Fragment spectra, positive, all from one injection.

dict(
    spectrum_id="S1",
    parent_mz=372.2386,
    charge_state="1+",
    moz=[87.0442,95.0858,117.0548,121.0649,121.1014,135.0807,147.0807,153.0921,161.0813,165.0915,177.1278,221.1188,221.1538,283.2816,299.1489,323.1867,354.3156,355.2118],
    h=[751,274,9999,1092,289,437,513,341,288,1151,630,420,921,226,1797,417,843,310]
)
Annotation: Ion C19H34NO6+, likely [M+NH4]+ of C19H30O6; structure open. Estimated probability 0.99. It comes off at 10.0 min.
Fragment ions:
  87.0442 = C4H7O2+
  117.0548 = C5H9O3+
  121.0649 = C8H9O+
  135.0807 = C9H11O+
  147.0807 = C10H11O+
  165.0915 = C10H13O2+
  177.1278 = C12H17O+
  221.1538 = C14H21O2+
  299.1489 = C15H23O6+ (loss of C4H11N)
  323.1867 = C18H27O5+ (loss of CH7NO)

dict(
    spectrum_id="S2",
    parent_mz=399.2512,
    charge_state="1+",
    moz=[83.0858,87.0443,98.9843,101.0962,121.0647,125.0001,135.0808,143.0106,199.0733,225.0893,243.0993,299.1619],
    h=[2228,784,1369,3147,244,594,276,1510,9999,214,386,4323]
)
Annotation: [M+H]+, C18H39O7P, CCCCOCCOP(=O)(OCCOCCCC)OCCOCCCC, Tri(butoxyethyl)phosphate [level 2]. It comes off at 10.2 min.
Fragment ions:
  83.0858 = C6H11+
  98.9843 = H4O4P+
  101.0962 = C6H13O+ (piece *CCOCCCC)
  125.0001 = C2H6O4P+
  143.0106 = C2H8O5P+
  199.0733 = C6H16O5P+
  225.0893 = C8H18O5P+
  243.0993 = C8H20O6P+
  299.1619 = C12H28O6P+ (piece *OP(=O)(OCCOCCCC)OCCOCCCC)

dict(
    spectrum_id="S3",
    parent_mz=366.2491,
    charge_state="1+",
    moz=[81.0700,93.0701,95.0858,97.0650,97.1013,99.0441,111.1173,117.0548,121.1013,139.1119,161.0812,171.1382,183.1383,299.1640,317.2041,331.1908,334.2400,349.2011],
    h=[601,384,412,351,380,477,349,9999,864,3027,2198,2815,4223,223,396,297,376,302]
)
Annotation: Ion C17H36NO7+, likely [M+NH4]+ of C17H32O7; structure open. Estimated probability 0.98. It comes off at 9.8 min.
Fragment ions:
  81.0700 = C6H9+
  95.0858 = C7H11+
  99.0441 = C5H7O2+
  117.0548 = C5H9O3+
  121.1013 = C9H13+
  139.1119 = C9H15O+
  161.0812 = C7H13O4+
  171.1382 = C10H19O2+
  183.1383 = C11H19O2+

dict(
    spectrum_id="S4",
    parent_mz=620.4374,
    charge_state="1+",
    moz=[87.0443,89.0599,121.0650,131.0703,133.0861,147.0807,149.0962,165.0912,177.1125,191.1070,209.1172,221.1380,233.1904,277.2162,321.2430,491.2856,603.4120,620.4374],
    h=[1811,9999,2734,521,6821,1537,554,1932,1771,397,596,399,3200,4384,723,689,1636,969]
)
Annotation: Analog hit: Nonoxynol-9 | CCCCCCCCCc1ccc(OCCOCCOCCOCCOCCOCCOCCOCCOCCO)cc1 | [M+NH4]+ | delta -14.0157 | -CH2. (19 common, 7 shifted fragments) So [M+NH4]+ of C32H58O10. Likely change: one CH2 fewer (demethylated form or lower homolog). The link is tentative. It comes off at 10.4 min.
Fragment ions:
  87.0443 = C4H7O2+
  89.0599 = C4H9O2+
  121.0650 = C8H9O+
  131.0703 = C6H11O3+
  133.0861 = C6H13O3+
  147.0807 = C10H11O+
  149.0962 = C10H13O+
  165.0912 = C10H13O2+
  177.1125 = C8H17O4+
  191.1070 = C12H15O2+
  209.1172 = C12H17O3+
  221.1380 = C10H21O5+
  233.1904 = C16H25O+
  277.2162 = C18H29O2+
  321.2430 = C20H33O3+
  491.2856 = C24H43O10+
  603.4120 = C32H59O10+ (loss of NH3)
  620.4374 = C32H62NO10+ precursor

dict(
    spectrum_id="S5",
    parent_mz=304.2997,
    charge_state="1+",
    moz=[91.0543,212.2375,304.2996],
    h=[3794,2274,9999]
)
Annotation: Benzododecinium, CCCCCCCCCCCC[N+](C)(C)Cc1ccccc1 or a close isomer (C21H38N, [M]+). Likely class: Benzene and substituted derivatives. Estimated probability 0.97. It comes off at 10.0 min.
Fragment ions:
  91.0543 = C7H7+
  212.2375 = C14H30N+ (loss of C7H8)
  304.2996 = C21H38N+ precursor
Structure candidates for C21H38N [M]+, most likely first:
  Benzododecinium, CCCCCCCCCCCC[N+](C)(C)Cc1ccccc1: 0.97
  none of these: 0.03

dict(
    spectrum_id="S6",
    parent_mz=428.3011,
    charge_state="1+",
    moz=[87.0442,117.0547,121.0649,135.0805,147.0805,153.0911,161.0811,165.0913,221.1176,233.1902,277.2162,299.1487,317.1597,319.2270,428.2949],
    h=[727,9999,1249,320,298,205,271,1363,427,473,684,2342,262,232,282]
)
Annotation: Ion C23H42NO6+, likely [M+NH4]+ of C23H38O6; structure open. Estimated probability 0.99. It comes off at 10.9 min.
Fragment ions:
  87.0442 = C4H7O2+
  117.0547 = C5H9O3+
  121.0649 = C8H9O+
  165.0913 = C10H13O2+
  221.1176 = C13H17O3+
  233.1902 = C16H25O+
  277.2162 = C18H29O2+
  299.1487 = C15H23O6+
Structure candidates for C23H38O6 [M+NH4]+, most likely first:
  COC(=O)COCCOCCOCCOc1ccc(C(C)(C)CC(C)(C)C)cc1 (in silico): 0.20
  CCCCCCCCc1ccc(OCCOCCOCCOCC(=O)OC)cc1: 0.04
  none of these: 0.76

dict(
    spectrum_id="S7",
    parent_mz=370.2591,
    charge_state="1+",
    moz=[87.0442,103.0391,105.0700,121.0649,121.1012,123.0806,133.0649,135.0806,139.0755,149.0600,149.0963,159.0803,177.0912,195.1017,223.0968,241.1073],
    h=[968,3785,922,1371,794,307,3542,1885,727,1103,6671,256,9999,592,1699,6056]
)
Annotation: Ion formula C20H36NO5+; adduct and structure open. Estimated probability 0.96. It comes off at 10.4 min.
Fragment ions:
  87.0442 = C4H7O2+
  103.0391 = C4H7O3+
  105.0700 = C8H9+
  121.0649 = C8H9O+
  121.1012 = C9H13+
  133.0649 = C9H9O+
  135.0806 = C9H11O+
  139.0755 = C8H11O2+
  149.0600 = C9H9O2+
  149.0963 = C10H13O+
  177.0912 = C11H13O2+
  195.1017 = C11H15O3+
  241.1073 = C12H17O5+

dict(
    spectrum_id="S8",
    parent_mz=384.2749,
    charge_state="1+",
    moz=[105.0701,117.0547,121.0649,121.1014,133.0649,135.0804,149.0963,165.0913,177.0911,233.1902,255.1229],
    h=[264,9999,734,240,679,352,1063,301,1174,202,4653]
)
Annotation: Ion formula C21H38NO5+; adduct and structure open. Estimated probability 1.00. It comes off at 10.9 min.
Fragment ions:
  117.0547 = C5H9O3+
  121.0649 = C8H9O+
  133.0649 = C9H9O+
  149.0963 = C10H13O+
  177.0911 = C11H13O2+
  255.1229 = C13H19O5+

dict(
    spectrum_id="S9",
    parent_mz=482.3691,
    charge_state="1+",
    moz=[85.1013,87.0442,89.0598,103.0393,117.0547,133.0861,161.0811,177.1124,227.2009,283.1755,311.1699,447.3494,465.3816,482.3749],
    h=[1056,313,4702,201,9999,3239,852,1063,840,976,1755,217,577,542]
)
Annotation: Ion C24H52NO8+, likely [M+NH4]+ of C24H48O8; structure open. Likely class: Carboxylic acids and derivatives. Estimated probability 0.98. It comes off at 10.9 min.
Fragment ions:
  85.1013 = C6H13+
  89.0598 = C4H9O2+
  117.0547 = C5H9O3+
  133.0861 = C6H13O3+
  161.0811 = C7H13O4+
  177.1124 = C8H17O4+
  227.2009 = C14H27O2+
  283.1755 = C12H27O7+
  311.1699 = C13H27O8+
  482.3749 = C24H52NO8+ precursor
Structure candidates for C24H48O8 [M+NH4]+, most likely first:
  CCCCCCCCCCCOCCOCCOCCOCCOCCOCC(=O)OC (in silico): 0.17
  none of these: 0.83

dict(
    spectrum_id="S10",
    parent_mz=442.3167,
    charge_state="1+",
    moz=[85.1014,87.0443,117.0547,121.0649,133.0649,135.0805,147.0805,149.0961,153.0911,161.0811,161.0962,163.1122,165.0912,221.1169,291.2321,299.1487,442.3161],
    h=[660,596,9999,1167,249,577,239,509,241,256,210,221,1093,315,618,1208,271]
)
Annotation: Ion formula C24H44NO6+; adduct and structure open. Estimated probability 1.00. It comes off at 11.0 min.
Fragment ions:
  85.1014 = C6H13+
  87.0443 = C4H7O2+
  117.0547 = C5H9O3+
  121.0649 = C8H9O+
  135.0805 = C9H11O+
  149.0961 = C10H13O+
  165.0912 = C10H13O2+
  291.2321 = C19H31O2+
  299.1487 = C15H23O6+
  442.3161 = C24H44NO6+ precursor

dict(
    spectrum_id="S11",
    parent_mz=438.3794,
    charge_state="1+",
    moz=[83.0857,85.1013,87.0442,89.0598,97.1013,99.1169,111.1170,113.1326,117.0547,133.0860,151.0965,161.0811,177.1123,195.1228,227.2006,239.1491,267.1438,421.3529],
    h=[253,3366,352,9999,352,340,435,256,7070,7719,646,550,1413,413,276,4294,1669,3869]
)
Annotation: Ion C23H52NO6+, likely [M+NH4]+ of C23H48O6; structure open. Estimated probability 0.98. It comes off at 10.9 min.
Fragment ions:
  85.1013 = C6H13+
  111.1170 = C8H15+
  117.0547 = C5H9O3+
  151.0965 = C6H15O4+
  161.0811 = C7H13O4+
  195.1228 = C8H19O5+
  239.1491 = C10H23O6+
  421.3529 = C23H49O6+ (loss of NH3)
Structure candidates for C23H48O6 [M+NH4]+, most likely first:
  2-[2-[2-[2-(2-tridecoxyethoxy)ethoxy]ethoxy]ethoxy]ethanol, CCCCCCCCCCCCCOCCOCCOCCOCCOCCO: 0.30
  none of these: 0.70

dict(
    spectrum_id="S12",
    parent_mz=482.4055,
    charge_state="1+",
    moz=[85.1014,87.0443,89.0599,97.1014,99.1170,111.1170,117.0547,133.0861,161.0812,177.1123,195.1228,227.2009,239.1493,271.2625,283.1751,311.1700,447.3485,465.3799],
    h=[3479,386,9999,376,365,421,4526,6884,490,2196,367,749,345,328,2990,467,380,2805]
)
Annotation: Ion C25H56NO7+, likely [M+NH4]+ of C25H52O7; structure open. Estimated probability 0.97. It comes off at 10.8 min.
Fragment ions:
  85.1014 = C6H13+
  111.1170 = C8H15+
  117.0547 = C5H9O3+
  161.0812 = C7H13O4+
  227.2009 = C14H27O2+
  283.1751 = C12H27O7+
  465.3799 = C25H53O7+ (loss of NH3)
Structure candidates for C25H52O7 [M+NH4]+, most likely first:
  CCCCCCCCCCCCCOCCOCCOCCOCCOCCOCCO: 0.30
  CC(C)CCCCCCCCCCOCCOCCOCCOCCOCCOCCO: 0.09
  none of these: 0.61

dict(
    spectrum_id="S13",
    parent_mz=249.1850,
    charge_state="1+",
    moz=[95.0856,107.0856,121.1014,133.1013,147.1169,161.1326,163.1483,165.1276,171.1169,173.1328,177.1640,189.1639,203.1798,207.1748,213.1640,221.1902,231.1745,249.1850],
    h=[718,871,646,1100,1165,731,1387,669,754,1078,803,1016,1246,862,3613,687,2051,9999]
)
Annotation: Ion formula C16H25O2+; adduct and structure open. Estimated probability 1.00. It comes off at 9.9 min.
Fragment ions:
  95.0856 = C7H11+
  107.0856 = C8H11+
  121.1014 = C9H13+
  133.1013 = C10H13+
  147.1169 = C11H15+
  161.1326 = C12H17+ (loss of C4H8O2)
  163.1483 = C12H19+ (loss of C4H6O2)
  165.1276 = C11H17O+ (loss of C5H8O)
  171.1169 = C13H15+ (loss of C3H10O2)
  173.1328 = C13H17+ (loss of C3H8O2)
  177.1640 = C13H21+ (loss of C3H4O2)
  189.1639 = C14H21+ (loss of C2H4O2)
  203.1798 = C15H23+ (loss of CH2O2)
  207.1748 = C14H23O+ (loss of C2H2O)
  213.1640 = C16H21+ (loss of 2 H2O)
  221.1902 = C15H25O+ (loss of CO)
  231.1745 = C16H23O+ (loss of H2O)
  249.1850 = C16H25O2+ precursor

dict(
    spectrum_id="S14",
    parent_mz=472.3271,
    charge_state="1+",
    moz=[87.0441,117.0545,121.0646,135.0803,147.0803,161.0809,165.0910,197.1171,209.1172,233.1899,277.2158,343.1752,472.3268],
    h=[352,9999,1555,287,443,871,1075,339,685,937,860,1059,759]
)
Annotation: Ion C25H46NO7+, likely [M+NH4]+ of C25H42O7; structure open. Estimated probability 0.99. It comes off at 10.7 min.
Fragment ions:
  117.0545 = C5H9O3+
  121.0646 = C8H9O+
  147.0803 = C10H11O+
  161.0809 = C7H13O4+
  165.0910 = C10H13O2+
  209.1172 = C12H17O3+
  233.1899 = C16H25O+
  277.2158 = C18H29O2+
  343.1752 = C17H27O7+
  472.3268 = C25H46NO7+ precursor
Structure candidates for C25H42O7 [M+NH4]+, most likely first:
  COC(=O)COCCOCCOCCOCCOc1ccc(C(C)(C)CC(C)(C)C)cc1 (in silico): 0.21
  CCCCCCCCc1ccc(OCCOCCOCCOCCOCC(=O)OC)cc1: 0.04
  none of these: 0.75

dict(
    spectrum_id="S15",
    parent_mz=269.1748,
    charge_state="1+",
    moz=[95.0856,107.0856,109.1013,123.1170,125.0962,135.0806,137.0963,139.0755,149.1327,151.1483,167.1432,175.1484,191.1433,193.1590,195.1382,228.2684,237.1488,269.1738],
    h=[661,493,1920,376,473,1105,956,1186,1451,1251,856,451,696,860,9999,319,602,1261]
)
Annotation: Ion C15H25O4+, likely [M+H]+ of C15H24O4; structure open. Estimated probability 0.91. It comes off at 9.8 min.
Fragment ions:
  95.0856 = C7H11+
  107.0856 = C8H11+
  109.1013 = C8H13+
  125.0962 = C8H13O+
  135.0806 = C9H11O+
  137.0963 = C9H13O+
  139.0755 = C8H11O2+
  149.1327 = C11H17+
  151.1483 = C11H19+
  167.1432 = C11H19O+
  175.1484 = C13H19+ (loss of C2H6O4)
  191.1433 = C13H19O+ (loss of C2H6O3)
  193.1590 = C13H21O+ (loss of C2H4O3)
  195.1382 = C12H19O2+ (loss of C3H6O2)
  237.1488 = C14H21O3+ (loss of CH4O)
  269.1738 = C15H25O4+ precursor

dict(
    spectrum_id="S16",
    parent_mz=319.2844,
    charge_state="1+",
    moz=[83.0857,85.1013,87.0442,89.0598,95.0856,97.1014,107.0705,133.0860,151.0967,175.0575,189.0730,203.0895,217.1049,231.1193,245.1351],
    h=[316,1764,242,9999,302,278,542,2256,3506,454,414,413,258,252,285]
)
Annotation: C18H38O4, [M+H]+: Triethylene Glycol Monododecyl Ether or an isomer (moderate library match). CCCCCCCCCCCCOCCOCCOCCO Chain isomers are possible. It comes off at 10.9 min.
Fragment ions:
  85.1013 = C6H13+
  97.1014 = C7H13+
  107.0705 = C4H11O3+
  151.0967 = C6H15O4+

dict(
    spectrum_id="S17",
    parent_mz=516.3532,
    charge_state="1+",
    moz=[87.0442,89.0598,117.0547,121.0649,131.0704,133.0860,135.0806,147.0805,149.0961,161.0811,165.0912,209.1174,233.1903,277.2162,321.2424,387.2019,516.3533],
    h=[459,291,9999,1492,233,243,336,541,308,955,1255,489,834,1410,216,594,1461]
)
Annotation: Ion C27H50NO8+, likely [M+NH4]+ of C27H46O8; structure open. Estimated probability 1.00. It comes off at 10.8 min.
Fragment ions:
  87.0442 = C4H7O2+
  117.0547 = C5H9O3+
  121.0649 = C8H9O+
  147.0805 = C10H11O+
  161.0811 = C7H13O4+
  165.0912 = C10H13O2+
  209.1174 = C12H17O3+
  233.1903 = C16H25O+
  277.2162 = C18H29O2+
  387.2019 = C19H31O8+
  516.3533 = C27H50NO8+ precursor
Structure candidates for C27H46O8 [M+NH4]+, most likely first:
  COC(=O)COCCOCCOCCOCCOCCOc1ccc(C(C)(C)CC(C)(C)C)cc1 (in silico): 0.23
  none of these: 0.77

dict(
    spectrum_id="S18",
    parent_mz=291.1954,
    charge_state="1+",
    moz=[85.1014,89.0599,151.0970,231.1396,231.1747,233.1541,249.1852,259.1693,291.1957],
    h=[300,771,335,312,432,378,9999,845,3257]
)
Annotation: Ion formula C18H27O3+; adduct and structure open. Estimated probability 1.00. It comes off at 10.1 min.
Fragment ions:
  231.1747 = C16H23O+ (loss of C2H4O2)
  249.1852 = C16H25O2+ (loss of C2H2O)
  259.1693 = C17H23O2+ (loss of CH4O)
  291.1957 = C18H27O3+ precursor

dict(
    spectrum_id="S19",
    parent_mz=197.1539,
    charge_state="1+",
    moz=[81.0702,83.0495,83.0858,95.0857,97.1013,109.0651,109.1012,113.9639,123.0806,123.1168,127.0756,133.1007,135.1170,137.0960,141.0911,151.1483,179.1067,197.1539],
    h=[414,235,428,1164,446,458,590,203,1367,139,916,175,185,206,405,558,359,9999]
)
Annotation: Ion formula C12H21O2+; adduct and structure open. Estimated probability 1.00. It comes off at 9.6 min.
Fragment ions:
  81.0702 = C6H9+
  83.0495 = C5H7O+
  83.0858 = C6H11+
  95.0857 = C7H11+
  97.1013 = C7H13+
  109.0651 = C7H9O+ (loss of C5H12O)
  109.1012 = C8H13+ (loss of C4H8O2)
  123.0806 = C8H11O+ (loss of C4H10O)
  123.1168 = C9H15+ (loss of C3H6O2)
  127.0756 = C7H11O2+ (loss of C5H10)
  133.1007 = C10H13+ (loss of C2H8O2)
  135.1170 = C10H15+ (loss of C2H6O2)
  137.0960 = C9H13O+ (loss of C3H8O)
  141.0911 = C8H13O2+ (loss of C4H8)
  151.1483 = C11H19+ (loss of CH2O2)
  197.1539 = C12H21O2+ precursor

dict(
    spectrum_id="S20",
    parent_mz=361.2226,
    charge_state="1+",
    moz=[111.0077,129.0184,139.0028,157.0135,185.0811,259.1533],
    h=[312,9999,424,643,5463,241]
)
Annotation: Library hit: Tributyl citrate; C18H32O7; [M+H]+; CCCCOC(=O)CC(O)(CC(=O)OCCCC)C(=O)OCCCC. It comes off at 10.6 min.
Fragment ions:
  111.0077 = C5H3O3+
  129.0184 = C5H5O4+
  157.0135 = C6H5O5+
  185.0811 = C9H13O4+

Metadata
Source given for the study: environmental samples
MS platform: Q Exactive
Preparation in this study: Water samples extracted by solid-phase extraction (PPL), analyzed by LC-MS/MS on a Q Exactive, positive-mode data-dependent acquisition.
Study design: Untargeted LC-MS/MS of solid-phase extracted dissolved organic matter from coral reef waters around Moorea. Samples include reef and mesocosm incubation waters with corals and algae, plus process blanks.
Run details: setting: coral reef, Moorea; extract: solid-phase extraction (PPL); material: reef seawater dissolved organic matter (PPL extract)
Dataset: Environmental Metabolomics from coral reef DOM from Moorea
